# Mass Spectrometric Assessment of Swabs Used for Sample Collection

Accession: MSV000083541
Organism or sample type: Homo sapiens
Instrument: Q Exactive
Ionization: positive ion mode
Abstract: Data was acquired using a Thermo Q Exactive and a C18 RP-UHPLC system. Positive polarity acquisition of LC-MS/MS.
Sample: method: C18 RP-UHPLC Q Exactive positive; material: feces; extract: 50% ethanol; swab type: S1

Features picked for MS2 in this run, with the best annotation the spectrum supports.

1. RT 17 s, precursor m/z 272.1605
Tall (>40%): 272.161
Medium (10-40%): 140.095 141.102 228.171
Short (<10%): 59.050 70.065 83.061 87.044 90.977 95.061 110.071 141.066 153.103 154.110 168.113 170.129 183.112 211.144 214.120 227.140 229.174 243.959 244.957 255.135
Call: Composition C12H22N3O4+; not identified further.
Peak assignments: 59.050 = C3H7O+ | 70.065 = C4H8N+ | 83.061 = C4H7N2+ | 87.044 = C4H7O2+ | 95.061 = C5H7N2+ | 110.071 = C5H8N3+ | 141.066 = C6H9N2O2+ | 141.102 = C7H13N2O+ | 153.103 = C8H13N2O+ | 168.113 = C8H14N3O+ | 170.129 = C8H16N3O+ | 183.112 = C9H15N2O2+ (loss of C3H7NO2) | 211.144 = C11H19N2O2+ (loss of CH3NO2) | 214.120 = C9H16N3O3+ (loss of C3H6O) | 227.140 = C11H19N2O3+ (loss of CH3NO) | 228.171 = C11H22N3O2+ (loss of CO2) | 255.135 = C12H19N2O4+ (loss of NH3) | 272.161 = precursor

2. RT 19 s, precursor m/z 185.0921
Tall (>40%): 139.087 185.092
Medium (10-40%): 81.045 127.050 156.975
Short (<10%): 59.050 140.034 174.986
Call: C8H13N2O3+; most likely C8H12N2O3 as [M+H]+. No structure assigned.
Peak assignments: 59.050 = C3H7O+ | 81.045 = C4H5N2+ | 127.050 = C5H7N2O2+ (loss of C3H6O) | 139.087 = C7H11N2O+ (loss of CH2O2) | 140.034 = C6H6NO3+ (loss of C2H7N) | 185.092 = precursor

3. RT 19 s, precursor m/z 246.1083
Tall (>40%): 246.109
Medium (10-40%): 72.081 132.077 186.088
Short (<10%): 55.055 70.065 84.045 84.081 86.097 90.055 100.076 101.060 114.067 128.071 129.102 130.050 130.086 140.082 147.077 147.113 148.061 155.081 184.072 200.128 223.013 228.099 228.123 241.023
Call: Composition C9H16N3O5+; not identified further.
Peak assignments: 55.055 = C4H7+ | 70.065 = C4H8N+ | 72.081 = C4H10N+ | 84.045 = C4H6NO+ | 84.081 = C5H10N+ | 86.097 = C5H12N+ | 90.055 = C3H8NO2+ | 100.076 = C5H10NO+ | 101.060 = C5H9O2+ | 114.067 = C4H8N3O+ | 128.071 = C6H10NO2+ | 129.102 = C6H13N2O+ | 130.050 = C5H8NO3+ | 130.086 = C6H12NO2+ | 132.077 = C4H10N3O2+ | 140.082 = C6H10N3O+ | 147.077 = C5H11N2O3+ (loss of C4H5NO2) | 147.113 = C6H15N2O2+ (loss of C3HNO3) | 148.061 = C5H10NO4+ (loss of C4H6N2O) | 155.081 = C7H11N2O2+ (loss of C2H5NO3) | 184.072 = C7H10N3O3+ (loss of C2H6O2) | 186.088 = C7H12N3O3+ (loss of C2H4O2) | 228.099 = C9H14N3O4+ (loss of H2O) | 246.109 = precursor

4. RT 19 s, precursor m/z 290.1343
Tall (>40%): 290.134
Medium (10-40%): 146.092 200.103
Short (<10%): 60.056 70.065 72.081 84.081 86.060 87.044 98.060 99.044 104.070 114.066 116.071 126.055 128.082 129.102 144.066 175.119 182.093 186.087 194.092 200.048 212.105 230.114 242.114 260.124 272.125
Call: Tentative composition C11H20N3O6+.
Peak assignments: 70.065 = C4H8N+ | 72.081 = C4H10N+ | 84.081 = C5H10N+ | 86.060 = C4H8NO+ | 87.044 = C4H7O2+ | 98.060 = C5H8NO+ | 99.044 = C5H7O2+ | 104.070 = C4H10NO2+ | 114.066 = C4H8N3O+ | 116.071 = C5H10NO2+ | 126.055 = C6H8NO2+ | 128.082 = C5H10N3O+ | 129.102 = C6H13N2O+ | 144.066 = C6H10NO3+ | 146.092 = C5H12N3O2+ | 182.093 = C8H12N3O2+ | 186.087 = C7H12N3O3+ | 194.092 = C9H12N3O2+ (loss of C2H8O4) | 200.103 = C8H14N3O3+ (loss of C3H6O3) | 230.114 = C9H16N3O4+ (loss of C2H4O2) | 242.114 = C10H16N3O4+ (loss of CH4O2) | 260.124 = C10H18N3O5+ (loss of CH2O) | 272.125 = C11H18N3O5+ (loss of H2O) | 290.134 = precursor

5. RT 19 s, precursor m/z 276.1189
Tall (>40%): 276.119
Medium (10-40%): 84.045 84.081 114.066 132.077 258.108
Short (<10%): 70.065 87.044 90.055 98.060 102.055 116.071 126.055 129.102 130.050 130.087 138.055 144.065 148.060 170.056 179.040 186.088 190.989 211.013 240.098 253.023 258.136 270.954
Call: Tentative composition C10H18N3O6+. This ion alone may not settle the call.
Peak assignments: 70.065 = C4H8N+ | 84.045 = C4H6NO+ | 84.081 = C5H10N+ | 87.044 = C4H7O2+ | 90.055 = C3H8NO2+ | 98.060 = C5H8NO+ | 102.055 = C4H8NO2+ | 114.066 = C4H8N3O+ | 126.055 = C6H8NO2+ | 129.102 = C6H13N2O+ | 130.050 = C5H8NO3+ | 130.087 = C6H12NO2+ | 132.077 = C4H10N3O2+ | 138.055 = C7H8NO2+ | 144.065 = C6H10NO3+ | 148.060 = C5H10NO4+ | 170.056 = C6H8N3O3+ | 186.088 = C7H12N3O3+ (loss of C3H6O3) | 240.098 = C10H14N3O4+ (loss of 2 H2O) | 258.108 = C10H16N3O5+ (loss of H2O) | 276.119 = precursor

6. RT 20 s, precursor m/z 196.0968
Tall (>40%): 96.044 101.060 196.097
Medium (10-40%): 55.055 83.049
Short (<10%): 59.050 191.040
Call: Level 3: related to the [M+H-H2O]+ ion of 3-hydroxypentanoyl 5-aminovaleric acid, CCC(O)CC(=O)NCCCCC(=O)O, with -H4 (-4.0313 Da). That gives C10H14NO3+. Treat the relationship as a lead only.
Peak assignments: 55.055 = C4H7+ | 83.049 = C5H7O+ | 96.044 = C5H6NO+ | 101.060 = C5H9O2+ (loss of C5H5NO) | 196.097 = precursor

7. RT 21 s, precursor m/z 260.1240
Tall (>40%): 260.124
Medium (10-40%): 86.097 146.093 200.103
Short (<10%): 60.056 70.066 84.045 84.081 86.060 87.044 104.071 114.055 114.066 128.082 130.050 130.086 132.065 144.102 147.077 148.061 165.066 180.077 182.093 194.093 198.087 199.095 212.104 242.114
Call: Composition C10H18N3O5+; not identified further.
Peak assignments: 70.066 = C4H8N+ | 84.045 = C4H6NO+ | 84.081 = C5H10N+ | 86.060 = C4H8NO+ | 86.097 = C5H12N+ | 87.044 = C4H7O2+ | 104.071 = C4H10NO2+ | 114.055 = C5H8NO2+ | 114.066 = C4H8N3O+ | 128.082 = C5H10N3O+ | 130.050 = C5H8NO3+ | 130.086 = C6H12NO2+ | 132.065 = C5H10NO3+ | 144.102 = C7H14NO2+ | 146.093 = C5H12N3O2+ | 147.077 = C5H11N2O3+ | 148.061 = C5H10NO4+ | 165.066 = C8H9N2O2+ (loss of C2H9NO3) | 180.077 = C8H10N3O2+ (loss of C2H8O3) | 182.093 = C8H12N3O2+ (loss of C2H6O3) | 194.093 = C9H12N3O2+ (loss of CH6O3) | 198.087 = C8H12N3O3+ (loss of C2H6O2) | 200.103 = C8H14N3O3+ (loss of C2H4O2) | 212.104 = C9H14N3O3+ (loss of CH4O2) | 242.114 = C10H16N3O4+ (loss of H2O) | 260.124 = precursor

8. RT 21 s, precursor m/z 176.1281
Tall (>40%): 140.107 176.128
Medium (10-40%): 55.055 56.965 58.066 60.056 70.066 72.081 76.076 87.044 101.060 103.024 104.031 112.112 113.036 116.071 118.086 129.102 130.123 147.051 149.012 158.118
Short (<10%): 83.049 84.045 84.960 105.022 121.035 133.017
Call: C8H18NO3+; most likely C8H17NO3 as [M+H]+. No structure assigned.
Peak assignments: 55.055 = C4H7+ | 58.066 = C3H8N+ | 70.066 = C4H8N+ | 72.081 = C4H10N+ | 76.076 = C3H10NO+ | 83.049 = C5H7O+ (loss of C3H11NO2) | 84.045 = C4H6NO+ (loss of C4H12O2) | 87.044 = C4H7O2+ (loss of C4H11NO) | 101.060 = C5H9O2+ (loss of C3H9NO) | 112.112 = C7H14N+ (loss of CH2O2 + H2O) | 116.071 = C5H10NO2+ (loss of C3H8O) | 118.086 = C5H12NO2+ (loss of C3H6O) | 130.123 = C7H16NO+ (loss of CH2O2) | 140.107 = C8H14NO+ (loss of 2 H2O) | 158.118 = C8H16NO2+ (loss of H2O) | 176.128 = precursor
Possible structures for C8H17NO3 [M+H]+ (probability): 5-(2-hydroxypropylamino)pentanoic acid, CC(O)CNCCCCC(=O)O (0.29) | something else (0.71)

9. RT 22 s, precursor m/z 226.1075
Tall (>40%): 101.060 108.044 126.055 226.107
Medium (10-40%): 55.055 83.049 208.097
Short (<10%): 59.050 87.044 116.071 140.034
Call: C11H16NO4+; most likely C11H15NO4 as [M+H]+. No structure assigned.
Peak assignments: 55.055 = C4H7+ | 59.050 = C3H7O+ | 83.049 = C5H7O+ | 87.044 = C4H7O2+ | 101.060 = C5H9O2+ | 108.044 = C6H6NO+ | 126.055 = C6H8NO2+ | 140.034 = C6H6NO3+ (loss of C5H10O) | 208.097 = C11H14NO3+ (loss of H2O) | 226.107 = precursor
Possible structures for C11H15NO4 [M+H]+ (probability): 5-(3-hydroxy-2-methyl-4-oxo-1-pyridinyl)pentanoic acid, Cc1c(O)c(=O)ccn1CCCCC(=O)O (0.24) | something else (0.76)

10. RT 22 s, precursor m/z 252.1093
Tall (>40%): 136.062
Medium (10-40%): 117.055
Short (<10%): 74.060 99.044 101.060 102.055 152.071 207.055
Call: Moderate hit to Deoxyadenosine, Nc1ncnc2c1ncn2C1CC(O)C(CO)O1; C10H13N5O3 as [M+H]+. The formula is firmer than the structure. (Purine nucleosides).
Peak assignments: 99.044 = C5H7O2+ | 117.055 = C5H9O3+ | 136.062 = C5H6N5+

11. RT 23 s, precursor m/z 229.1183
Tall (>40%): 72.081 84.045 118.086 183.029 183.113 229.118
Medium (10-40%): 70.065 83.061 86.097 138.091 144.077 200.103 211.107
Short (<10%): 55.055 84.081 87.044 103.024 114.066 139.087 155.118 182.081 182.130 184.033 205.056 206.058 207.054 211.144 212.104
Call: Composition C10H17N2O4+; not identified further. Class: Carboxylic acids and derivatives.
Peak assignments: 55.055 = C4H7+ | 70.065 = C4H8N+ | 72.081 = C4H10N+ | 83.061 = C4H7N2+ | 84.045 = C4H6NO+ | 84.081 = C5H10N+ | 86.097 = C5H12N+ | 87.044 = C4H7O2+ | 118.086 = C5H12NO2+ | 138.091 = C8H12NO+ (loss of C2H5NO3) | 139.087 = C7H11N2O+ (loss of C3H6O3) | 155.118 = C8H15N2O+ (loss of C2H2O3) | 182.081 = C9H12NO3+ (loss of CH5NO) | 183.113 = C9H15N2O2+ (loss of CH2O2) | 211.107 = C10H15N2O3+ (loss of H2O) | 229.118 = precursor
Possible structures for C10H16N2O4 [M+H]+ (probability): Pyroglutamylvaline, CC(C)C(NC(=O)C1CCC(=O)N1)C(=O)O (0.29) | 3-(3,6-dioxo-5-propan-2-ylpiperazin-2-yl)propanoic acid, CC(C)C1NC(=O)C(CCC(=O)O)NC1=O (0.07) | something else (0.64)

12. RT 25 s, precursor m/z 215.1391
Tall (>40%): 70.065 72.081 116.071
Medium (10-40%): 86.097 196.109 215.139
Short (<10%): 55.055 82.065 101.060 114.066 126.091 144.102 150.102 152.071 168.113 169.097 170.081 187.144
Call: Level 3: C10H18N2O3 | [M+H]+ | Valylproline or isomer | C(N)(C(=O)N1CCCC1C(=O)O)C(C)C. Class: Organic acids and derivatives > Carboxylic acids and derivatives.
Peak assignments: 55.055 = C4H7+ | 70.065 = C4H8N+ | 72.081 = C4H10N+ | 86.097 = C5H12N+ | 116.071 = C5H10NO2+ (loss of C5H9NO) | 152.071 = C8H10NO2+ (loss of C2H9NO) | 170.081 = C8H12NO3+ (loss of C2H7N) | 215.139 = precursor
